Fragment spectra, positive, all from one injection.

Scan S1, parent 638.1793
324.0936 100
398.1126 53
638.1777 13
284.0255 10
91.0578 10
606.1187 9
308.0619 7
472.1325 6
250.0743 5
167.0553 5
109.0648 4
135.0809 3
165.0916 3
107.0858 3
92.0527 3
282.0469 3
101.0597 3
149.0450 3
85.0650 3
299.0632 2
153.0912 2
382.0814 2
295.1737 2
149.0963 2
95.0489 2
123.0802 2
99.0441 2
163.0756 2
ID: Not annotated. Observed at 10.3 min.

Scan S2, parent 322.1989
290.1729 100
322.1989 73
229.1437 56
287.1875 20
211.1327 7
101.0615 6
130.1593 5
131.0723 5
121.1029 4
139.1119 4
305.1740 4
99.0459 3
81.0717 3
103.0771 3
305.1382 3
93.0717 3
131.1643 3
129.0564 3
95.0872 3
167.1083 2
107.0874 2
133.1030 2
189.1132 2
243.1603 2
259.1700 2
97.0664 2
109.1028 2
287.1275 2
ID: Ion formula C16H29NNaO4+; adduct and structure open. Another ion of the same compound would help confirm this. Observed at 8.0 min.
Peaks:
  130.1593: C8H20N+
  139.1119: C9H15O+
  211.1327: C12H19O3+
  229.1437: C12H21O4+
  290.1729: C15H25NNaO3+
  322.1989: C16H29NNaO4+ (precursor)

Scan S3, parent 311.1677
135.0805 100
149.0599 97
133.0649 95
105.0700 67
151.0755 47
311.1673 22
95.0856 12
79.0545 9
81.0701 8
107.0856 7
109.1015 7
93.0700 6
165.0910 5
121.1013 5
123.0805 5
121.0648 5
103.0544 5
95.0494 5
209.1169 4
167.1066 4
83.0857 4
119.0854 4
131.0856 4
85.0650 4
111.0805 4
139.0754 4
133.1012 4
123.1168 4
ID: Level 4: C17H27O3S+. Observed at 10.2 min.
Peaks:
  79.0545: C6H7+
  81.0701: C6H9+
  83.0857: C6H11+
  85.0650: C5H9O+
  93.0700: C7H9+
  95.0494: C6H7O+
  95.0856: C7H11+
  103.0544: C8H7+
  105.0700: C8H9+
  107.0856: C8H11+
  109.1015: C8H13+
  119.0854: C9H11+
  121.0648: C8H9O+
  121.1013: C9H13+
  123.0805: C8H11O+
  131.0856: C10H11+
  133.0649: C9H9O+
  135.0805: C9H11O+
  149.0599: C9H9O2+
  151.0755: C9H11O2+
  165.0910: C10H13O2+
  167.1066: C10H15O2+
  209.1169: C12H17O3+
  311.1673: C17H27O3S+ (precursor)

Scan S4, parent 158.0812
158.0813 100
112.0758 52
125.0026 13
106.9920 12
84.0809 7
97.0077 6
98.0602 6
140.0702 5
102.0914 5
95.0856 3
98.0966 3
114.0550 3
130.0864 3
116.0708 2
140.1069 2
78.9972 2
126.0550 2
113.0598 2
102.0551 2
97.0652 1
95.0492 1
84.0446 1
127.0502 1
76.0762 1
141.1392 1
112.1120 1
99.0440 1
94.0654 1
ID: [M+H]+ of C7H11NO3: N-acetylproline, CC(=O)N1CCCC1C(=O)O. Likely class: Carboxylic acids and derivatives. Observed at 1.5 min.
Peaks:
  84.0809: C5H10N+
  98.0602: C5H8NO+
  102.0914: C5H12NO+
  112.0758: C6H10NO+
  114.0550: C5H8NO2+
  116.0708: C5H10NO2+
  130.0864: C6H12NO2+
  140.0702: C7H10NO2+
  158.0813: C7H12NO3+ (precursor)
Structure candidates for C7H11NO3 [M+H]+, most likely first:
  91% N-acetylproline, CC(=O)N1CCCC1C(=O)O
  9% something else

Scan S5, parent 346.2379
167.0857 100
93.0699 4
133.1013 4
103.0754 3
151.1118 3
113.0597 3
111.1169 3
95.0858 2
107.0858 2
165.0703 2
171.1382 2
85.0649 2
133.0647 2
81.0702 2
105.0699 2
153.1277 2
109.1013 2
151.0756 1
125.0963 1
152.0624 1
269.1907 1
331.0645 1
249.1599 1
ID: Ion C21H32NO3+, likely [M+NH4]+ of C21H28O3; structure open. Observed at 10.8 min.
Peaks:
  93.0699: C7H9+
  167.0857: C13H11+

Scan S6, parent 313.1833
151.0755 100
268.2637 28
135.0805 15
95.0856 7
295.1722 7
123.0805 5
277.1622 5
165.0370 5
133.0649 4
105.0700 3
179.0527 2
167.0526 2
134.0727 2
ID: Ion formula probably C17H29O3S+. Observed at 9.5 min.
Peaks:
  95.0856: C7H11+
  123.0805: C8H11O+
  135.0805: C9H11O+
  151.0755: C9H11O2+
  165.0370: C9H9OS+
  277.1622: C17H25OS+
  295.1722: C17H27O2S+

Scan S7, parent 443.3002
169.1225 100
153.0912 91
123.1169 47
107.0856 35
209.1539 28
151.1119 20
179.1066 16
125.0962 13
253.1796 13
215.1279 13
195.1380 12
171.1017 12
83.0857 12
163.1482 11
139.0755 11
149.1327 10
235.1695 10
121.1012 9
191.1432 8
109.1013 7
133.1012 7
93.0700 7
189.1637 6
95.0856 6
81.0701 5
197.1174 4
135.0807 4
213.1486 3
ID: Ion C24H43O7+, likely [M+H]+ of C24H42O7; structure open. Observed at 9.4 min.
Peaks:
  81.0701: C6H9+
  83.0857: C6H11+
  93.0700: C7H9+
  95.0856: C7H11+
  107.0856: C8H11+
  109.1013: C8H13+
  121.1012: C9H13+
  123.1169: C9H15+
  125.0962: C8H13O+
  133.1012: C10H13+
  139.0755: C8H11O2+
  149.1327: C11H17+
  151.1119: C10H15O+
  153.0912: C9H13O2+
  163.1482: C12H19+
  169.1225: C10H17O2+
  171.1017: C9H15O3+
  179.1066: C11H15O2+
  189.1637: C14H21+
  191.1432: C13H19O+
  195.1380: C12H19O2+
  197.1174: C11H17O3+
  209.1539: C13H21O2+
  215.1279: C11H19O4+
  235.1695: C15H23O2+
  253.1796: C15H25O3+

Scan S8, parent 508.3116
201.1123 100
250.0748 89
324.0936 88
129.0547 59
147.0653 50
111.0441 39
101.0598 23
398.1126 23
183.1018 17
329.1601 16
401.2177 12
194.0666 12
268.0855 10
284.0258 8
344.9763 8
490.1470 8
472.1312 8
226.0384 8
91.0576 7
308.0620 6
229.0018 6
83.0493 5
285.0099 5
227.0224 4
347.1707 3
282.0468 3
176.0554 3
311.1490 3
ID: Ion formula C24H46NO10+; adduct and structure open. Observed at 8.2 min.
Peaks:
  83.0493: C5H7O+
  101.0598: C5H9O2+
  111.0441: C6H7O2+
  129.0547: C6H9O3+
  147.0653: C6H11O4+
  183.1018: C10H15O3+
  194.0666: C6H12NO6+
  201.1123: C10H17O4+
  324.0936: C11H18NO10+

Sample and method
Source given for the study: environmental samples
Mass spectrometer: Q Exactive
Study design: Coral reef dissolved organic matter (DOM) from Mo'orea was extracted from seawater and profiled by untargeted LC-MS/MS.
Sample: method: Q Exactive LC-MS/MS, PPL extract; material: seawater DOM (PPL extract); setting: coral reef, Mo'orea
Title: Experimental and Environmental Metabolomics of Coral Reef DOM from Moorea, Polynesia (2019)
